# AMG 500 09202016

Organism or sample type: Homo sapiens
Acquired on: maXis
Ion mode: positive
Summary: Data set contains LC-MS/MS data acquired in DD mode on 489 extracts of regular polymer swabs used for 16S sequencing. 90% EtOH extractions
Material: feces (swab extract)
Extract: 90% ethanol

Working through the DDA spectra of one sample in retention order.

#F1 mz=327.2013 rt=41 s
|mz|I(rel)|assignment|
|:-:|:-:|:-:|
|85.1068|8||
|86.0934|15||
|89.0386|6|C7H5+|
|89.0590|76|C4H9O2+|
|94.0626|6||
|98.0985|7||
|125.1080|6||
|130.0847|7||
|132.0802|7||
|132.1013|6||
|133.0860|100|C6H13O3+ loss of C8H18O5|
|137.0469|6||
|137.1334|7||
|151.0965|8|C6H15O4+ loss of C8H16O4|
|156.0788|15||
|166.0829|14||
|175.0321|7||
|177.1105|13|C8H17O4+ loss of C6H14O4|
|178.1138|13||
|184.9967|7||
|185.0913|7||
|195.0700|7||
|210.0876|6||
|214.1084|11||
|221.1093|7||
|225.0891|6||
|244.1322|7||
|247.0771|6||
|267.0706|7||
|277.0619|6||
|283.1789|10||
|285.2810|11||
|308.1089|6||
|310.1276|17||
|325.1454|7||
|327.2033|39|C14H31O8+ (precursor)|
Result: [M+H]+ of C14H30O8: heptaethylene glycol, OCCOCCOCCOCCOCCOCCOCCO, or an isomer much like it. Likely class: Organooxygen compounds. (p = 1.00).
Candidates for C14H30O8 [M+H]+, with the chance of each: 29% heptaethylene glycol, OCCOCCOCCOCCOCCOCCOCCO; 71% other

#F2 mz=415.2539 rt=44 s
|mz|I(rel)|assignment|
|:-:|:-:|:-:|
|87.0428|10|C4H7O2+|
|89.0589|98|C4H9O2+|
|90.0634|4||
|91.0760|3||
|115.0692|2||
|117.0955|3||
|131.0718|3||
|132.0990|5||
|133.0851|100|C6H13O3+|
|134.0858|7||
|166.0898|5||
|175.0962|4|C8H15O4+|
|176.0972|2||
|177.1114|37|C8H17O4+|
|178.1165|4||
|183.0704|2||
|187.0754|4||
|192.0759|2||
|195.1236|3||
|199.0622|3||
|219.0696|2||
|219.1050|3||
|221.1372|5|C10H21O5+ loss of C8H18O5|
|227.1209|2||
|239.1050|4||
|265.1643|4|C12H25O6+ loss of C6H14O4|
|283.1744|3|C12H27O7+ loss of C6H12O3|
|294.1000|3||
|303.0949|2||
|327.1970|4||
|370.1622|2||
|371.2273|3|C16H35O9+ loss of C2H4O|
|413.1590|4||
|413.1891|5||
|413.3860|3||
|415.2527|22|C18H39O10+ (precursor)|
Result: Formula C18H38O10, ion [M+H]+. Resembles Nonaethylene glycol (OCCOCCOCCOCCOCCOCCOCCOCCOCCO) but not peak for peak; possibly an isomer. Class: Organic oxygen compounds > Organooxygen compounds.

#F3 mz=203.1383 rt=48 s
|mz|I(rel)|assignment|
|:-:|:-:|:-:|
|81.0329|6|C5H5O+ loss of C4H14N2O2|
|84.0806|12|C5H10N+ loss of C4H9NO3|
|86.0946|56||
|97.0280|6|C5H5O2+ loss of C4H14N2O|
|114.0643|6||
|116.0675|8||
|120.0813|8||
|124.1099|10||
|129.1031|5||
|131.9715|7||
|131.9986|7||
|132.1023|100|C6H14NO2+ loss of C3H5NO|
|133.0773|13||
|133.1026|6||
|143.0939|7||
|144.9798|10||
|145.0206|13||
|146.0324|11||
|157.0914|9||
|157.1321|22|C8H17N2O+ loss of CH2O2|
|158.1386|17||
|162.0343|12||
|166.1114|12||
|170.0430|6||
|175.0294|6||
|185.0748|6||
|189.0159|5||
|195.9869|3||
|201.1393|9||
|203.1372|74|C9H19N2O3+ (precursor)|
Result: Likely formula C9H18N2O3 ([M+H]+, ion C9H19N2O3+). Likely class: Carboxylic acids and derivatives. (p = 0.96).
Candidates for C9H18N2O3 [M+H]+, with the chance of each: 35% Ala-Leu, CC(C)CC(NC(=O)C(C)N)C(=O)O; 13% Ala-Ile, CCC(C)C(NC(=O)C(C)N)C(=O)O; 52% other

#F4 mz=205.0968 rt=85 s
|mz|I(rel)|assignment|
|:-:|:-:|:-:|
|91.0518|3||
|109.0293|3||
|115.0555|10||
|116.0588|5||
|117.0540|6||
|117.0694|7|C9H9+ loss of C2H4N2O2|
|118.0635|31||
|130.0659|10||
|132.0798|6|C9H10N+ (piece *Cc1c[nH]c2ccccc12)|
|133.0734|3||
|136.0747|2||
|137.0130|4||
|142.0642|11|C10H8N+ loss of CH5NO2|
|143.0733|9||
|144.0799|16|C10H10N+ loss of CH3NO2|
|146.0605|49||
|147.0633|3||
|158.0973|4||
|158.1208|3||
|159.0935|13||
|170.0564|6||
|178.9679|2||
|183.0647|3||
|188.0688|100|C11H10NO2+ loss of NH3|
|189.0763|6||
|190.0576|3||
|195.0702|5||
|205.0929|8||
Result: [M+H]+ of Tryptophan (C11H12N2O2); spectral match. NC(Cc1c[nH]c2ccccc12)C(=O)O Isomers are not excluded. Class: Indoles and derivatives.

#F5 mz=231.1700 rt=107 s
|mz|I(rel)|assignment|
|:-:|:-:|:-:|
|81.0672|9||
|86.0955|100|C5H12N+ loss of C6H11NO3|
|87.0981|3||
|102.0523|4||
|112.0182|6||
|113.9679|5||
|117.0592|3||
|118.0869|7||
|130.0659|14||
|142.1206|3||
|143.0728|16||
|150.0774|3||
|157.0841|4||
|158.0964|15||
|160.0065|4||
|169.0262|3||
|185.1623|11||
|187.1259|5||
|203.0186|3||
|212.1667|3||
|213.1600|3||
|214.0891|6||
|214.9926|4||
|231.1706|44|C11H23N2O3+ (precursor)|
Result: Likely formula C11H22N2O3 ([M+H]+, ion C11H23N2O3+). Likely class: Carboxylic acids and derivatives. (p = 0.93).
Candidates for C11H22N2O3 [M+H]+, with the chance of each: 14% H-Ile-Val-OH, CCC(C)C(N)C(=O)NC(C(=O)O)C(C)C; 5% Leucylvaline, CC(C)CC(N)C(=O)NC(C(=O)O)C(C)C; 81% other

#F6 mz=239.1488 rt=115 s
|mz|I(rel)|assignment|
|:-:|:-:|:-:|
|85.0899|6||
|89.0594|100|C4H9O2+ loss of C6H14O4|
|95.0851|3||
|107.0671|6||
|120.0714|5||
|126.9726|6||
|133.0860|71|C6H13O3+ loss of C4H10O3|
|136.0394|5||
|139.0755|8|C8H11O2+ loss of C2H12O4|
|151.0939|27||
|155.9723|6||
|164.0009|5||
|165.9972|7||
|174.1131|5||
|181.9918|5||
|192.1383|6||
|193.1367|6||
|195.1163|5||
|195.7733|3||
|196.9460|4||
|202.0862|5||
|209.1310|4||
|210.2144|4||
|211.1454|3||
|214.9327|10||
|224.0898|5||
|225.9455|6||
|229.0725|4||
|235.0598|3||
|239.1495|25|C10H23O6+ (precursor)|
Result: Likely formula C10H22O6 ([M+H]+, ion C10H23O6+). (p = 0.94).
Candidates for C10H22O6 [M+H]+, with the chance of each: 43% pentaethylene glycol, OCCOCCOCCOCCOCCO; 57% other

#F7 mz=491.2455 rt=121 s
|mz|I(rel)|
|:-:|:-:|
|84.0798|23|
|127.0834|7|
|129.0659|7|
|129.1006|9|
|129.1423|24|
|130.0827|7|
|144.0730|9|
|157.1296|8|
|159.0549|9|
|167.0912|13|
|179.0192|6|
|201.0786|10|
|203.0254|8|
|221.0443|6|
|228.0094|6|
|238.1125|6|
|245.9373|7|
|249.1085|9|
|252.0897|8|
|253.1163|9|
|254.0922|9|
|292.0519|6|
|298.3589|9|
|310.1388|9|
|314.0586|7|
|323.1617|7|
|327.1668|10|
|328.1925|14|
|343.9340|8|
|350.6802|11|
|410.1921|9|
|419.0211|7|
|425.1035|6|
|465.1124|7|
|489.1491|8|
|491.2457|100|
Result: Unassigned.

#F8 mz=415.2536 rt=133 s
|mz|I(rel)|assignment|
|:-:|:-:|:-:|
|87.0439|3|C4H7O2+|
|89.0586|90|C4H9O2+ (piece *CCOCCO)|
|90.0624|3||
|107.0693|4|C4H11O3+ (piece *OCCOCCO)|
|133.0852|100|C6H13O3+ (piece *CCOCCOCCO)|
|134.0896|7||
|177.1107|32|C8H17O4+ (piece *CCOCCOCCOCCO)|
|178.1166|6||
|197.1318|2||
|221.1383|8|C10H21O5+ (piece *CCOCCOCCOCCOCCO)|
|229.1181|2||
|283.1766|4||
|302.1377|2||
|327.2003|4|C14H31O8+ (piece *OCCOCCOCCOCCOCCOCCOCCO)|
|371.2212|5||
|396.2243|2||
|413.1511|3||
|415.2479|16|C18H39O10+ (precursor)|
Result: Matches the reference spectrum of Nonaethylene glycol. Formula C18H38O10, ion [M+H]+, structure OCCOCCOCCOCCOCCOCCOCCOCCOCCO. No standard was run, so an isomer is possible. (Organooxygen compounds)

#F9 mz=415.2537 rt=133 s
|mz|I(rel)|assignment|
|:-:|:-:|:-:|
|87.0435|4|C4H7O2+|
|89.0586|73|C4H9O2+ (piece *CCOCCO)|
|90.0609|2||
|107.0698|4|C4H11O3+ (piece *OCCOCCO)|
|131.0679|2||
|133.0852|100|C6H13O3+ (piece *CCOCCOCCO)|
|134.0895|4||
|135.0943|3||
|177.1113|42|C8H17O4+ (piece *CCOCCOCCOCCO)|
|178.1192|3||
|221.1351|5||
|283.1766|4||
|371.2245|7|C16H35O9+ loss of C2H4O|
|415.2526|18|C18H39O10+ (precursor)|
Result: Neutral formula C18H38O10 ([M+H]+); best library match Nonaethylene glycol, SMILES OCCOCCOCCOCCOCCOCCOCCOCCOCCO. (Organic oxygen compounds > Organooxygen compounds)

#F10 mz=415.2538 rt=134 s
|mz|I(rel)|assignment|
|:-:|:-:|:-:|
|87.0428|3|C4H7O2+|
|89.0589|100|C4H9O2+ (piece *CCOCCO)|
|90.0628|4||
|107.0679|2||
|131.0692|3|C6H11O3+|
|133.0853|95|C6H13O3+ (piece *CCOCCOCCO)|
|134.0883|4||
|177.1111|35|C8H17O4+ (piece *CCOCCOCCOCCO)|
|178.1146|4||
|221.1360|5||
|239.1493|2||
|265.1671|3||
|327.1963|6||
|371.2299|4||
|415.2537|19|C18H39O10+ (precursor)|
Result: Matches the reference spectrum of Nonaethylene glycol. Formula C18H38O10, ion [M+H]+, structure OCCOCCOCCOCCOCCOCCOCCOCCOCCO. Compound class: Organooxygen compounds.

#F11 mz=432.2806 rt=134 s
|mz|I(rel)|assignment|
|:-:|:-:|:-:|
|86.0954|2||
|87.0401|3||
|89.0588|77|C4H9O2+|
|90.0628|2||
|120.0798|3||
|133.0850|96|C6H13O3+|
|134.0885|6||
|177.1131|57|C11H15NO+•|
|178.1162|9||
|213.1561|2||
|221.1380|11|C10H21O5+|
|265.1617|5||
|283.1788|4||
|309.1874|3||
|327.2034|7||
|371.2250|10|C16H35O9+ loss of C2H7NO|
|415.2529|100|C18H39O10+ loss of NH3|
|416.2557|16||
|430.2485|3||
|432.2786|7|C18H42NO10+ (precursor)|
Result: Ion formula C18H42NO10+; adduct and structure open. Likely class: Organooxygen compounds. (p = 1.00)

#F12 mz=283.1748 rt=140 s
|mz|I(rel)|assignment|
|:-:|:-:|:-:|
|89.0589|100|C4H9O2+ (piece *CCOCCO)|
|90.0622|5||
|107.0696|4||
|133.0851|72|C6H13O3+ (piece *CCOCCOCCO)|
|134.0886|3||
|177.1117|22|C8H17O4+ (piece *CCOCCOCCOCCO)|
|195.1211|5|C8H19O5+ (piece *OCCOCCOCCOCCO)|
|221.1395|3||
|239.1509|5||
|283.1748|32|C12H27O7+ (precursor)|
Result: Putatively Hexaethylene glycol (C12H26O7, [M+H]+): OCCOCCOCCOCCOCCOCCO Regioisomers cannot be ruled out by MS2. (Organic oxygen compounds > Organooxygen compounds)

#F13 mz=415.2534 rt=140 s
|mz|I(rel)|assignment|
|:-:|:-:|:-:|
|87.0433|5|C4H7O2+|
|89.0586|98|C4H9O2+ (piece *CCOCCO)|
|90.0619|5||
|107.0683|3||
|131.0692|2|C6H11O3+|
|133.0853|100|C6H13O3+ (piece *CCOCCOCCO)|
|134.0885|6||
|175.0944|3||
|177.1117|35|C8H17O4+ (piece *CCOCCOCCOCCO)|
|221.1377|7|C10H21O5+ (piece *CCOCCOCCOCCOCCO)|
|283.1760|2||
|327.2003|4|C14H31O8+ (piece *OCCOCCOCCOCCOCCOCCOCCO)|
|371.2267|5|C16H35O9+ loss of C2H4O|
|415.2492|17|C18H39O10+ (precursor)|
Result: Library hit: Nonaethylene glycol; C18H38O10; [M+H]+; OCCOCCOCCOCCOCCOCCOCCOCCOCCO. Compound class: Organic oxygen compounds / Organooxygen compounds.

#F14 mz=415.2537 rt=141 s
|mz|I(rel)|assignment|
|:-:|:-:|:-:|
|87.0431|4|C4H7O2+|
|89.0588|100|C4H9O2+ (piece *CCOCCO)|
|90.0627|4||
|107.0684|3||
|133.0853|91|C6H13O3+ (piece *CCOCCOCCO)|
|134.0903|7||
|177.1116|32|C8H17O4+ (piece *CCOCCOCCOCCO)|
|178.1159|3||
|221.1375|5|C10H21O5+ (piece *CCOCCOCCOCCOCCO)|
|229.1555|3||
|283.1728|2|C12H27O7+ (piece *OCCOCCOCCOCCOCCOCCO)|
|327.1978|2||
|415.2556|13|C18H39O10+ (precursor)|
Result: [M+H]+ of Nonaethylene glycol (C18H38O10); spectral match. C(O)COCCOCCOCCOCCOCCOCCOCCOCCO Regioisomers cannot be ruled out by MS2. Class: Organic oxygen compounds / Organooxygen compounds.

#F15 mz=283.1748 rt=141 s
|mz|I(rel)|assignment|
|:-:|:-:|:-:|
|87.0438|3|C4H7O2+ loss of C8H20O5|
|89.0588|100|C4H9O2+ (piece *CCOCCO)|
|90.0626|6||
|107.0704|6||
|133.0851|84|C6H13O3+ (piece *CCOCCOCCO)|
|134.0898|2||
|151.0945|2||
|177.1118|20|C8H17O4+ (piece *CCOCCOCCOCCO)|
|195.1236|7||
|239.1470|6|C10H23O6+ loss of C2H4O|
|283.1753|27|C12H27O7+ (precursor)|
Result: Putatively Hexaethylene glycol (C12H26O7, [M+H]+): OCCOCCOCCOCCOCCOCCO Regioisomers cannot be ruled out by MS2. Class: Organooxygen compounds.

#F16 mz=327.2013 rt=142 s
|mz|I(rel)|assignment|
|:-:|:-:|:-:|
|86.0949|8||
|87.0444|3||
|89.0586|100|C4H9O2+|
|90.0615|4||
|107.0704|5|C4H11O3+|
|116.0701|13||
|120.0805|2||
|131.0689|2||
|133.0854|92|C6H13O3+ loss of C8H18O5|
|134.0893|9||
|151.0981|2||
|177.1117|30|C8H17O4+ loss of C6H14O4|
|185.1662|6||
|195.1207|2||
|213.1593|5||
|221.1363|4|C10H21O5+ loss of C4H10O3|
|239.1491|7||
|283.1730|6|C12H27O7+ loss of C2H4O|
|325.1760|2||
|327.1995|24|C14H31O8+ (precursor)|
Result: [M+H]+ of C14H30O8: heptaethylene glycol, OCCOCCOCCOCCOCCOCCOCCO, or an isomer much like it. Likely class: Organooxygen compounds. (p = 0.96).
Candidates for C14H30O8 [M+H]+, with the chance of each: 48% heptaethylene glycol, OCCOCCOCCOCCOCCOCCOCCO; 52% other

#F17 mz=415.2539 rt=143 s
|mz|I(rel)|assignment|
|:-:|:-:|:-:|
|87.0434|4|C4H7O2+|
|89.0589|100|C4H9O2+ (piece *CCOCCO)|
|90.0624|3||
|107.0708|7||
|131.0699|4|C6H11O3+|
|133.0856|83|C6H13O3+ (piece *CCOCCOCCO)|
|134.0876|6||
|177.1112|34|C8H17O4+ (piece *CCOCCOCCOCCO)|
|221.1394|5||
|239.1472|2|C10H23O6+ (piece *OCCOCCOCCOCCOCCO)|
|265.1617|2||
|283.1740|3|C12H27O7+ (piece *OCCOCCOCCOCCOCCOCCO)|
|327.2013|4|C14H31O8+ (piece *OCCOCCOCCOCCOCCOCCOCCO)|
|371.2293|3||
|415.2525|16||
Result: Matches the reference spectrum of Nonaethylene glycol. Formula C18H38O10, ion [M+H]+, structure OCCOCCOCCOCCOCCOCCOCCOCCOCCO. Compound class: Organic oxygen compounds / Organooxygen compounds.

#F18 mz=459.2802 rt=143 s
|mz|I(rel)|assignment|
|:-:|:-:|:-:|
|87.0427|7|C4H7O2+|
|89.0587|100|C4H9O2+|
|90.0628|3||
|107.0697|3|C4H11O3+|
|131.0716|3||
|133.0851|89|C6H13O3+|
|134.0903|4||
|175.0948|2|C8H15O4+|
|177.1120|36|C8H17O4+|
|178.1156|3||
|221.1371|5|C10H21O5+|
|415.2541|3||
|459.2798|13|C20H43O11+ (precursor)|
Result: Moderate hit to decaethylene glycol, OCCOCCOCCOCCOCCOCCOCCOCCOCCOCCO; C20H42O11 as [M+H]+. The formula is firmer than the structure. (Organooxygen compounds)
